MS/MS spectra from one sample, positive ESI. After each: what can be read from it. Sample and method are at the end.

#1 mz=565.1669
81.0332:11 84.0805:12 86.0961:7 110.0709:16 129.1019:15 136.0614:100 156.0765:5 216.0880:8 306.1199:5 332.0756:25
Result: Ion C20H26N10O8P+, likely [M+H]+ of C20H25N10O8P; structure open. Likely class: Purine nucleotides. Retention time: 77 s.
Peaks: m/z 216.0880 C10H10N5O+; m/z 156.0765 C6H10N3O2+; m/z 136.0614 C5H6N5+; m/z 129.1019 C6H13N2O+; m/z 110.0709 C5H8N3+; m/z 86.0961 C5H12N+; m/z 84.0805 C5H10N+; m/z 81.0332 C5H5O+
Structure candidates for C20H25N10O8P [M+H]+, most likely first: 26% dApdA, Nc1ncnc2c1ncn2C1CC(O)C(COP(=O)(O)OC2CC(n3cnc4c(N)ncnc43)OC2CO)O1; 19% Nc1ncnc2c1ncn2C1CC(O)C(COP(=O)(O)OCC2OC(n3cnc4c(N)ncnc43)CC2O)O1; 55% none of these

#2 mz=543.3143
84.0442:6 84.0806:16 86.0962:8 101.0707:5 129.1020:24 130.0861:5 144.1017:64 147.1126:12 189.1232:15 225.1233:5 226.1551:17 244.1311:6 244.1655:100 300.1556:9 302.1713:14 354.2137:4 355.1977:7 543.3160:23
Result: Ion C24H43N6O8+, likely [M+H]+ of C24H42N6O8; structure open. Retention time: 76 s.
Peaks: m/z 543.3160 precursor; m/z 355.1977 C16H27N4O5+ loss of C8H16N2O3; m/z 302.1713 C13H24N3O5+; m/z 300.1556 C13H22N3O5+; m/z 244.1655 C11H22N3O3+; m/z 226.1551 C11H20N3O2+; m/z 225.1233 C11H17N2O3+; m/z 189.1232 C8H17N2O3+; m/z 147.1126 C6H15N2O2+; m/z 144.1017 C7H14NO2+; m/z 130.0861 C6H12NO2+; m/z 129.1020 C6H13N2O+; m/z 101.0707 C4H9N2O+; m/z 86.0962 C5H12N+; m/z 84.0806 C5H10N+; m/z 84.0442 C4H6NO+

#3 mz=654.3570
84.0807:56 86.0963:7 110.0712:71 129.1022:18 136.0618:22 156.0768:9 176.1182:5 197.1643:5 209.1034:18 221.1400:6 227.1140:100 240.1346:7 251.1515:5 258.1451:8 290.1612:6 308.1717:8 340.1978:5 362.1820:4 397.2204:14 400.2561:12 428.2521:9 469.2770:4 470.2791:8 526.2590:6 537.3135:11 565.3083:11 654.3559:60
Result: Ion C28H48N9O9+, likely [M+H]+ of C28H47N9O9; structure open. Likely class: Polypeptides. Retention time: 71 s.
Peaks: m/z 654.3559 precursor; m/z 565.3083 C25H41N8O7+ loss of C3H7NO2; m/z 537.3135 C24H41N8O6+ loss of C4H7NO3; m/z 469.2770 C21H37N6O6+ loss of C7H11N3O3; m/z 308.1717 C14H22N5O3+; m/z 290.1612 C14H20N5O2+; m/z 240.1346 C11H18N3O3+; m/z 227.1140 C9H15N4O3+; m/z 221.1400 C11H17N4O+; m/z 209.1034 C9H13N4O2+; m/z 197.1643 C11H21N2O+; m/z 176.1182 C10H14N3+; m/z 156.0768 C6H10N3O2+; m/z 136.0618 C5H6N5+; m/z 129.1022 C6H13N2O+; m/z 110.0712 C5H8N3+; m/z 86.0963 C5H12N+; m/z 84.0807 C5H10N+

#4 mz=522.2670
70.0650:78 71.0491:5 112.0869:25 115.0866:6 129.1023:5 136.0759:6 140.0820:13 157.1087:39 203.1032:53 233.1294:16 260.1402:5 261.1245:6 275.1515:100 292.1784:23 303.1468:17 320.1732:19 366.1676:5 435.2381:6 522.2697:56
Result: Ion C23H36N7O7+, likely [M+H]+ of C23H35N7O7; structure open. Likely class: Polypeptides. Retention time: 72 s.
Peaks: m/z 522.2697 precursor; m/z 320.1732 C17H24N2O4+•; m/z 303.1468 C17H21NO4+•; m/z 292.1784 C16H24N2O3+•; m/z 275.1515 C16H21NO3+•; m/z 260.1402 C14H18N3O2+; m/z 233.1294 C13H17N2O2+; m/z 157.1087 C6H13N4O+; m/z 140.0820 C6H10N3O+; m/z 136.0759 C8H10NO+; m/z 129.1023 C6H13N2O+; m/z 115.0866 C5H11N2O+; m/z 112.0869 C5H10N3+; m/z 71.0491 C4H7O+; m/z 70.0650 C4H8N+
Structure candidates for C23H35N7O7 [M+H]+, most likely first: 17% N=C(N)NCCCC(N)C(=O)NC(Cc1ccc(O)cc1)C(=O)N1CCCC1C(=O)NC(CO)C(=O)O (in silico); 83% none of these

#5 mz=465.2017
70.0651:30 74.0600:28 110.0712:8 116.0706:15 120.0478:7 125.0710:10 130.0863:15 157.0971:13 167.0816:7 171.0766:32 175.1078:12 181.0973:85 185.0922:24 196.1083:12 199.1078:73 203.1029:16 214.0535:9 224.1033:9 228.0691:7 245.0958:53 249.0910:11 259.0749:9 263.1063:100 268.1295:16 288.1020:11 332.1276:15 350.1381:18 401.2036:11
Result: Ion C18H33N4O8S+, likely [M+H]+ of C18H32N4O8S; structure open. Likely class: Polypeptides. Retention time: 74 s.
Peaks: m/z 401.2036 C17H29N4O7+ loss of CH4OS; m/z 350.1381 C13H24N3O6S+ loss of C5H9NO2; m/z 332.1276 C13H22N3O5S+ loss of C5H11NO3; m/z 288.1020 C11H18N3O4S+ loss of C7H15NO4; m/z 268.1295 C12H18N3O4+ loss of C6H15NO4S; m/z 263.1063 C10H19N2O4S+; m/z 259.0749 C10H15N2O4S+; m/z 228.0691 C10H14NO3S+; m/z 224.1033 C10H14N3O3+; m/z 214.0535 C9H12NO3S+; m/z 203.1029 C8H15N2O4+; m/z 199.1078 C9H15N2O3+; m/z 196.1083 C9H14N3O2+; m/z 185.0922 C8H13N2O3+; m/z 181.0973 C9H13N2O2+; m/z 175.1078 C7H15N2O3+; m/z 171.0766 C7H11N2O3+; m/z 167.0816 C8H11N2O2+; m/z 157.0971 C7H13N2O2+; m/z 130.0863 C6H12NO2+; m/z 125.0710 C6H9N2O+; m/z 120.0478 C4H10NOS+; m/z 116.0706 C5H10NO2+; m/z 110.0712 C5H8N3+; m/z 74.0600 C3H8NO+; m/z 70.0651 C4H8N+
Structure candidates for C18H32N4O8S [M+H]+, most likely first: 10% CC(O)C(N)C(=O)NC(C(=O)NC(CCS(C)=O)C(=O)N1CCCC1C(=O)O)C(C)O (in silico); 90% none of these

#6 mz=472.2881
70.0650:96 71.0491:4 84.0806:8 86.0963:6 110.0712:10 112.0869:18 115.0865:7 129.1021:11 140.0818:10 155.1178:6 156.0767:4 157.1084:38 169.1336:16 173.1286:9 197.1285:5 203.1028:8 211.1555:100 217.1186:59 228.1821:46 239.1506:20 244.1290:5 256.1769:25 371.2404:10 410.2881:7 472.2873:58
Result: Ion C20H38N7O6+, likely [M+H]+ of C20H37N7O6; structure open. Retention time: 73 s.
Peaks: m/z 472.2873 precursor; m/z 410.2881 C19H36N7O3+ loss of CH2O3; m/z 371.2404 C16H31N6O4+ loss of C4H7NO2; m/z 256.1769 C11H22N5O2+; m/z 244.1290 C10H18N3O4+; m/z 239.1506 C11H19N4O2+; m/z 228.1821 C10H22N5O+; m/z 217.1186 C9H17N2O4+; m/z 211.1555 C10H19N4O+; m/z 203.1028 C8H15N2O4+; m/z 197.1285 C10H17N2O2+; m/z 173.1286 C8H17N2O2+; m/z 169.1336 C9H17N2O+; m/z 157.1084 C6H13N4O+; m/z 156.0767 C6H10N3O2+; m/z 155.1178 C8H15N2O+; m/z 140.0818 C6H10N3O+; m/z 129.1021 C6H13N2O+; m/z 115.0865 C5H11N2O+; m/z 112.0869 C5H10N3+; m/z 110.0712 C5H8N3+; m/z 86.0963 C5H12N+; m/z 84.0806 C5H10N+; m/z 71.0491 C4H7O+; m/z 70.0650 C4H8N+

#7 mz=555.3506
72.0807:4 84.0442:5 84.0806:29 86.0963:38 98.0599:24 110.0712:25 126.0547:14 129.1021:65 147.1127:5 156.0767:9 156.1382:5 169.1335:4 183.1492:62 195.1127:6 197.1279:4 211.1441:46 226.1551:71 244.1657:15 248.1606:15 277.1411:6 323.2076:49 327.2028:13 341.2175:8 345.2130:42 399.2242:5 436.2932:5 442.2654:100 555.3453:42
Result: Ion C26H47N6O7+, likely [M+H]+ of C26H46N6O7; structure open. Likely class: Polypeptides. Retention time: 76 s.
Peaks: m/z 555.3453 precursor; m/z 442.2654 C20H36N5O6+ loss of C6H11NO; m/z 399.2242 C18H31N4O6+ loss of C8H16N2O; m/z 345.2130 C15H29N4O5+; m/z 341.2175 C16H29N4O4+; m/z 327.2028 C15H27N4O4+; m/z 277.1411 C12H17N6O2+; m/z 248.1606 C10H22N3O4+; m/z 244.1657 C11H22N3O3+; m/z 226.1551 C11H20N3O2+; m/z 211.1441 C11H19N2O2+; m/z 197.1279 C10H17N2O2+; m/z 195.1127 C10H15N2O2+; m/z 183.1492 C10H19N2O+; m/z 169.1335 C9H17N2O+; m/z 156.1382 C9H18NO+; m/z 156.0767 C6H10N3O2+; m/z 147.1127 C6H15N2O2+; m/z 129.1021 C6H13N2O+; m/z 126.0547 C6H8NO2+; m/z 110.0712 C5H8N3+; m/z 98.0599 C5H8NO+; m/z 86.0963 C5H12N+; m/z 84.0806 C5H10N+; m/z 84.0442 C4H6NO+; m/z 72.0807 C4H10N+

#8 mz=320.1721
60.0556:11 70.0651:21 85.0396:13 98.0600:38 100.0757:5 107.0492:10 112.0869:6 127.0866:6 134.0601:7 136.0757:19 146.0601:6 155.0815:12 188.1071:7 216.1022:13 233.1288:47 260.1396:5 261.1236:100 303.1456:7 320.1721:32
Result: Ion formula C15H22N5O3+; adduct and structure open. Retention time: 73 s.
Peaks: m/z 320.1721 precursor; m/z 303.1456 C15H19N4O3+ loss of NH3; m/z 261.1236 C14H17N2O3+ loss of CH5N3; m/z 260.1396 C14H18N3O2+ loss of CH4N2O; m/z 233.1288 C13H17N2O2+ loss of C2H5N3O; m/z 216.1022 C13H14NO2+ loss of C2H8N4O; m/z 188.1071 C12H14NO+ loss of C3H8N4O2; m/z 155.0815 C7H11N2O2+ loss of C8H11N3O; m/z 146.0601 C9H8NO+ loss of C6H14N4O2; m/z 136.0757 C8H10NO+ loss of C7H12N4O2; m/z 134.0601 C8H8NO+ loss of C7H14N4O2; m/z 127.0866 C6H11N2O+ loss of C9H11N3O2; m/z 112.0869 C5H10N3+; m/z 107.0492 C7H7O+; m/z 100.0757 C5H10NO+; m/z 98.0600 C5H8NO+; m/z 85.0396 C3H5N2O+; m/z 70.0651 C4H8N+

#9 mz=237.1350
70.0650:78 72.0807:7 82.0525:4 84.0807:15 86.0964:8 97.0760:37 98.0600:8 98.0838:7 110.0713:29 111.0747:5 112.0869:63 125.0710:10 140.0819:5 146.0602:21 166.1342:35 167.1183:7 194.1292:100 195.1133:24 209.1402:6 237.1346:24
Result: Best ion formula, uncertain: C11H17N4O2+. Retention time: 75 s.
Peaks: m/z 237.1346 precursor; m/z 209.1402 C10H17N4O+ loss of CO; m/z 195.1133 C10H15N2O2+ loss of CH2N2; m/z 194.1292 C10H16N3O+ loss of HNCO; m/z 167.1183 C9H15N2O+ loss of C2H2N2O; m/z 166.1342 C9H16N3+ loss of C2HNO2; m/z 146.0602 C9H8NO+ loss of C2H9N3O; m/z 140.0819 C6H10N3O+ loss of C5H7NO; m/z 125.0710 C6H9N2O+ loss of C5H8N2O; m/z 112.0869 C5H10N3+ loss of C6H7NO2; m/z 110.0713 C5H8N3+ loss of C6H9NO2; m/z 98.0600 C5H8NO+ loss of C6H9N3O; m/z 97.0760 C5H9N2+ loss of C6H8N2O2; m/z 86.0964 C5H12N+ loss of C6H5N3O2; m/z 84.0807 C5H10N+ loss of C6H7N3O2; m/z 72.0807 C4H10N+ loss of C7H7N3O2; m/z 70.0650 C4H8N+ loss of C7H9N3O2

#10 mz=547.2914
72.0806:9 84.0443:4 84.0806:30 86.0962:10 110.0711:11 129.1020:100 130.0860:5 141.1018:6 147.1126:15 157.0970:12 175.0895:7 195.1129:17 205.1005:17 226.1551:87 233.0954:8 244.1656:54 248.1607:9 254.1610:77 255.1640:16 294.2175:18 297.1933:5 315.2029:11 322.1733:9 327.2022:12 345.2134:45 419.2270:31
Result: Ion C23H43N6O7S+, likely [M+H]+ of C23H42N6O7S; structure open. Retention time: 72 s.
Peaks: m/z 419.2270 C13H35N6O7S+ loss of C10H8; m/z 345.2134 C15H29N4O5+; m/z 327.2022 C15H27N4O4+; m/z 315.2029 C14H27N4O4+; m/z 294.2175 C16H28N3O2+; m/z 254.1610 C11H20N5O2+; m/z 248.1607 C10H22N3O4+; m/z 244.1656 C11H22N3O3+; m/z 226.1551 C11H20N3O2+; m/z 195.1129 C10H15N2O2+; m/z 175.0895 C7H15N2OS+; m/z 157.0970 C7H13N2O2+; m/z 147.1126 C6H15N2O2+; m/z 141.1018 C7H13N2O+; m/z 130.0860 C6H12NO2+; m/z 129.1020 C6H13N2O+; m/z 110.0711 C5H8N3+; m/z 86.0962 C5H12N+; m/z 84.0806 C5H10N+; m/z 84.0443 C4H6NO+; m/z 72.0806 C4H10N+

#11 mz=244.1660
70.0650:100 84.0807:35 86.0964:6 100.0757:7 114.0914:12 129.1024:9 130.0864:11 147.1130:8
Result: Ion formula C11H22N3O3+; adduct and structure open. Likely class: Carboxylic acids and derivatives. Possibly formed in the source. Retention time: 73 s.
Peaks: m/z 147.1130 C6H15N2O2+ loss of C5H7NO; m/z 130.0864 C6H12NO2+ loss of C5H10N2O; m/z 129.1024 C6H13N2O+ loss of C5H9NO2; m/z 114.0914 C6H12NO+ loss of C5H10N2O2; m/z 100.0757 C5H10NO+ loss of C6H12N2O2; m/z 86.0964 C5H12N+ loss of C6H10N2O3; m/z 84.0807 C5H10N+ loss of C6H12N2O3; m/z 70.0650 C4H8N+ loss of C7H14N2O3

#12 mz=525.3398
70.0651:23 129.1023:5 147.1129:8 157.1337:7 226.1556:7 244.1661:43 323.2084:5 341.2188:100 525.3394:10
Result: Ion C25H45N6O6+, likely [M+H]+ of C25H44N6O6; structure open. Likely class: Polypeptides. Retention time: 77 s.
Peaks: m/z 525.3394 precursor; m/z 341.2188 C16H29N4O4+ loss of C9H16N2O2; m/z 323.2084 C16H27N4O3+; m/z 244.1661 C11H22N3O3+; m/z 226.1556 C11H20N3O2+; m/z 157.1337 C8H17N2O+; m/z 147.1129 C6H15N2O2+; m/z 129.1023 C6H13N2O+; m/z 70.0651 C4H8N+
Structure candidates for C25H44N6O6 [M+H]+, most likely first: 15% CCC(C)C(NC(=O)C(C)N)C(=O)N1CCCC1C(=O)N1CCCC1C(=O)NC(CCCCN)C(=O)O (in silico); 9% CC(C)CC(NC(=O)C(C)N)C(=O)N1CCCC1C(=O)N1CCCC1C(=O)NC(CCCCN)C(=O)O (in silico); 76% none of these

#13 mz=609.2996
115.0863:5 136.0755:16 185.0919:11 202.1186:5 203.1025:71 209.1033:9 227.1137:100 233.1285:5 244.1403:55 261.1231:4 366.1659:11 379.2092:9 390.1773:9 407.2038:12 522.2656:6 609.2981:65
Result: Ion C26H41N8O9+, likely [M+H]+ of C26H40N8O9; structure open. Likely class: Polypeptides. Retention time: 78 s.
Peaks: m/z 609.2981 precursor; m/z 522.2656 C23H36N7O7+ loss of C3H5NO2; m/z 379.2092 C17H27N6O4+; m/z 366.1659 C17H24N3O6+; m/z 261.1231 C14H17N2O3+; m/z 244.1403 C9H18N5O3+; m/z 233.1285 C13H17N2O2+; m/z 227.1137 C9H15N4O3+; m/z 209.1033 C9H13N4O2+; m/z 203.1025 C8H15N2O4+; m/z 202.1186 C8H16N3O3+; m/z 185.0919 C8H13N2O3+; m/z 136.0755 C8H10NO+; m/z 115.0863 C5H11N2O+
Structure candidates for C26H40N8O9 [M+H]+, most likely first: 14% N=C(N)NCCCC(NC(=O)C(N)CO)C(=O)NC(Cc1ccc(O)cc1)C(=O)N1CCCC1C(=O)NC(CO)C(=O)O (in silico); 86% none of these

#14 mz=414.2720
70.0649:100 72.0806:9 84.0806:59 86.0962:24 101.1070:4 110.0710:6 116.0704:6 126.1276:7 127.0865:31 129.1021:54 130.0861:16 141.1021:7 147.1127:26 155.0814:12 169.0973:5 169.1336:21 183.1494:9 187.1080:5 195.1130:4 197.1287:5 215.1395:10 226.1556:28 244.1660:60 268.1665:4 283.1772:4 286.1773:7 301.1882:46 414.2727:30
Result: Ion C19H36N5O5+, likely [M+H]+ of C19H35N5O5; structure open. Likely class: Polypeptides. Retention time: 79 s.
Peaks: m/z 414.2727 precursor; m/z 283.1772 C13H23N4O3+ loss of C6H13NO2; m/z 244.1660 C11H22N3O3+ loss of C8H14N2O2; m/z 226.1556 C11H20N3O2+ loss of C8H16N2O3; m/z 215.1395 C10H19N2O3+ loss of C9H17N3O2; m/z 197.1287 C10H17N2O2+; m/z 195.1130 C10H15N2O2+; m/z 187.1080 C8H15N2O3+; m/z 183.1494 C10H19N2O+; m/z 169.1336 C9H17N2O+; m/z 169.0973 C8H13N2O2+; m/z 155.0814 C7H11N2O2+; m/z 147.1127 C6H15N2O2+; m/z 141.1021 C7H13N2O+; m/z 130.0861 C6H12NO2+; m/z 129.1021 C6H13N2O+; m/z 127.0865 C6H11N2O+; m/z 126.1276 C8H16N+; m/z 116.0704 C5H10NO2+; m/z 110.0710 C5H8N3+; m/z 101.1070 C5H13N2+; m/z 86.0962 C5H12N+; m/z 84.0806 C5H10N+; m/z 72.0806 C4H10N+; m/z 70.0649 C4H8N+
Structure candidates for C19H35N5O5 [M+H]+, most likely first: 13% CC(C)CC(N)C(=O)NCC(=O)N1CCCC1C(=O)NC(CCCCN)C(=O)O (in silico); 6% CCC(C)C(N)C(=O)NCC(=O)N1CCCC1C(=O)NC(CCCCN)C(=O)O (in silico); 81% none of these

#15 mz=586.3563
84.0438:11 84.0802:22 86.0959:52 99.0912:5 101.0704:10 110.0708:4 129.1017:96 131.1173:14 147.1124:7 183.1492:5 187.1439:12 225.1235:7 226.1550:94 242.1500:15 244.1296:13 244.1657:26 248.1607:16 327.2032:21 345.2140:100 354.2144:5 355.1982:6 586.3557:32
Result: Ion C26H48N7O8+, likely [M+H]+ of C26H47N7O8; structure open. Retention time: 78 s.
Peaks: m/z 586.3557 precursor; m/z 355.1982 C16H27N4O5+; m/z 354.2144 C16H28N5O4+; m/z 345.2140 C15H29N4O5+; m/z 327.2032 C15H27N4O4+; m/z 248.1607 C10H22N3O4+; m/z 244.1657 C11H22N3O3+; m/z 242.1500 C11H20N3O3+; m/z 226.1550 C11H20N3O2+; m/z 225.1235 C11H17N2O3+; m/z 187.1439 C9H19N2O2+; m/z 183.1492 C10H19N2O+; m/z 147.1124 C6H15N2O2+; m/z 131.1173 C6H15N2O+; m/z 129.1017 C6H13N2O+; m/z 110.0708 C5H8N3+; m/z 101.0704 C4H9N2O+; m/z 99.0912 C5H11N2+; m/z 86.0959 C5H12N+; m/z 84.0802 C5H10N+; m/z 84.0438 C4H6NO+

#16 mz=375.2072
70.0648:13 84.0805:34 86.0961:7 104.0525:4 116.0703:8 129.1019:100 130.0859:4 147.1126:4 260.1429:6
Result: Ion C16H31N4O4S+, likely [M+H]+ of C16H30N4O4S; structure open. Likely class: Carboxylic acids and derivatives. Retention time: 72 s.
Peaks: m/z 260.1429 C11H22N3O2S+ loss of C5H9NO2; m/z 147.1126 C6H15N2O2+; m/z 130.0859 C6H12NO2+; m/z 129.1019 C6H13N2O+; m/z 116.0703 C5H10NO2+; m/z 104.0525 C4H10NS+; m/z 86.0961 C5H12N+; m/z 84.0805 C5H10N+; m/z 70.0648 C4H8N+
Structure candidates for C16H30N4O4S [M+H]+, most likely first: 47% Met-Lys-Pro, CSCCC(N)C(=O)NC(CCCCN)C(=O)N1CCCC1C(=O)O; 4% Lys-Met-Pro, CSCCC(NC(=O)C(N)CCCCN)C(=O)N1CCCC1C(=O)O; 49% none of these

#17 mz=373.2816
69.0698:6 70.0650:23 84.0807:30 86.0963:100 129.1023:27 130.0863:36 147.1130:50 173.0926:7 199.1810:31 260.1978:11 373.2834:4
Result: Neutral formula C18H36N4O4 ([M+H]+); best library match isoleucylisoleucyllysine, SMILES CCC(C)C(N)C(=O)NC(C(=O)NC(CCCCN)C(=O)O)C(C)CC. No standard was run, so an isomer is possible. Belongs to Organic Polymers / Polypeptides. Retention time: 74 s.
Peaks: m/z 373.2834 precursor; m/z 199.1810 C11H23N2O+ loss of C7H14N2O3; m/z 147.1130 C6H15N2O2+; m/z 130.0863 C6H12NO2+; m/z 129.1023 C6H13N2O+; m/z 86.0963 C5H12N+; m/z 84.0807 C5H10N+; m/z 70.0650 C4H8N+

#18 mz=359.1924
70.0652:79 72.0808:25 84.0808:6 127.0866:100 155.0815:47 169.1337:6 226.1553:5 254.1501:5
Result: Ion C15H27N4O6+, likely [M+H]+ of C15H26N4O6; structure open. Likely class: Polypeptides. Retention time: 79 s.
Peaks: m/z 254.1501 C12H20N3O3+ loss of C3H7NO3; m/z 226.1553 C11H20N3O2+ loss of C4H7NO4; m/z 169.1337 C9H17N2O+ loss of C6H10N2O5; m/z 155.0815 C7H11N2O2+; m/z 127.0866 C6H11N2O+; m/z 84.0808 C5H10N+; m/z 72.0808 C4H10N+; m/z 70.0652 C4H8N+
Structure candidates for C15H26N4O6 [M+H]+, most likely first: 19% CC(C)C(NC(=O)C1CCCN1C(=O)CN)C(=O)NC(CO)C(=O)O (in silico); 81% none of these

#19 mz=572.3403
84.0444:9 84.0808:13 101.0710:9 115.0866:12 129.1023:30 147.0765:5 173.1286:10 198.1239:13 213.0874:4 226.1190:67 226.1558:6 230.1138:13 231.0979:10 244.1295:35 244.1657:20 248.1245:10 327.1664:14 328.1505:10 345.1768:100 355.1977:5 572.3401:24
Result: Ion C25H46N7O8+, likely [M+H]+ of C25H45N7O8; structure open. Likely class: Carboxylic acids and derivatives. Retention time: 73 s.
Peaks: m/z 572.3401 precursor; m/z 355.1977 C16H27N4O5+; m/z 345.1768 C14H25N4O6+; m/z 328.1505 C14H22N3O6+; m/z 327.1664 C14H23N4O5+; m/z 244.1657 C11H22N3O3+; m/z 230.1138 C9H16N3O4+; m/z 226.1558 C11H20N3O2+; m/z 226.1190 C10H16N3O3+; m/z 198.1239 C9H16N3O2+; m/z 173.1286 C8H17N2O2+; m/z 147.0765 C5H11N2O3+; m/z 129.1023 C6H13N2O+; m/z 115.0866 C5H11N2O+; m/z 101.0710 C4H9N2O+; m/z 84.0808 C5H10N+; m/z 84.0444 C4H6NO+
Structure candidates for C25H45N7O8 [M+H]+, most likely first: 10% CC(C)C(NC(=O)C(N)CCCCN)C(=O)N1CCCC1C(=O)NC(CCC(N)=O)C(=O)NC(C(=O)O)C(C)O (in silico); 90% none of these

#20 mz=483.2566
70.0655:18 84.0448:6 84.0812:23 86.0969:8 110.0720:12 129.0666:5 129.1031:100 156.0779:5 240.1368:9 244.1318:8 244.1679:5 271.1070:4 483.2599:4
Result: Ion C21H35N6O7+, likely [M+H]+ of C21H34N6O7; structure open. Retention time: 76 s.
Peaks: m/z 483.2599 precursor; m/z 129.1031 C6H13N2O+; m/z 129.0666 C5H9N2O2+; m/z 110.0720 C5H8N3+; m/z 86.0969 C5H12N+; m/z 84.0812 C5H10N+; m/z 84.0448 C4H6NO+; m/z 70.0655 C4H8N+
Structure candidates for C21H34N6O7 [M+H]+, most likely first: 20% NCCCCC(NC(=O)C(CCC(N)=O)NC(=O)C1CCC(=O)N1)C(=O)N1CCCC1C(=O)O (in silico); 80% none of these

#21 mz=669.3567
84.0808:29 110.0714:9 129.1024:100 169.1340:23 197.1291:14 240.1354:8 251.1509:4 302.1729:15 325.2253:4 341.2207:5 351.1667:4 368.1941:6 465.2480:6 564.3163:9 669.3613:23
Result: Ion C29H49N8O10+, likely [M+H]+ of C29H48N8O10; structure open. Likely class: Polypeptides. Retention time: 76 s.
Peaks: m/z 669.3613 precursor; m/z 341.2207 C17H25N8+; m/z 302.1729 C14H20N7O+; m/z 251.1509 C12H19N4O2+; m/z 197.1291 C10H17N2O2+; m/z 169.1340 C9H17N2O+; m/z 129.1024 C6H13N2O+; m/z 110.0714 C5H8N3+; m/z 84.0808 C5H10N+
Structure candidates for C29H48N8O10 [M+H]+, most likely first: 16% CC(C)C(NC(=O)C1CCCN1C(=O)C(CCCCN)NC(=O)C(CCC(N)=O)NC(=O)C1CCC(=O)N1)C(=O)NC(CO)C(=O)O (in silico); 84% none of these

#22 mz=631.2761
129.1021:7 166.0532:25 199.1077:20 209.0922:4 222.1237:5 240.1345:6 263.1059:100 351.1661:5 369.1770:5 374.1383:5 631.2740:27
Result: Ion C26H43N6O10S+, likely [M+H]+ of C26H42N6O10S; structure open. Likely class: Polypeptides. Retention time: 78 s.
Peaks: m/z 631.2740 precursor; m/z 240.1345 C11H18N3O3+; m/z 222.1237 C11H16N3O2+; m/z 209.0922 C10H13N2O3+; m/z 199.1077 C9H15N2O3+; m/z 166.0532 C5H12NO3S+; m/z 129.1021 C6H13N2O+
Structure candidates for C26H42N6O10S [M+H]+, most likely first: 23% CS(=O)CCC(NC(=O)C1CCCN1C(=O)C(CCC(=O)O)NC(=O)C(CCCCN)NC(=O)C1CCC(=O)N1)C(=O)O (in silico); 77% none of these

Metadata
Source: Escherichia coli
Instrument: Orbitrap ID-X
Preparation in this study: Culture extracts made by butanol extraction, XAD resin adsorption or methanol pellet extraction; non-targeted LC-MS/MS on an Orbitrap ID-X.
Sample metadata: extract: XAD resin; medium: LB; method: Orbitrap ID-X LC-MS/MS
Data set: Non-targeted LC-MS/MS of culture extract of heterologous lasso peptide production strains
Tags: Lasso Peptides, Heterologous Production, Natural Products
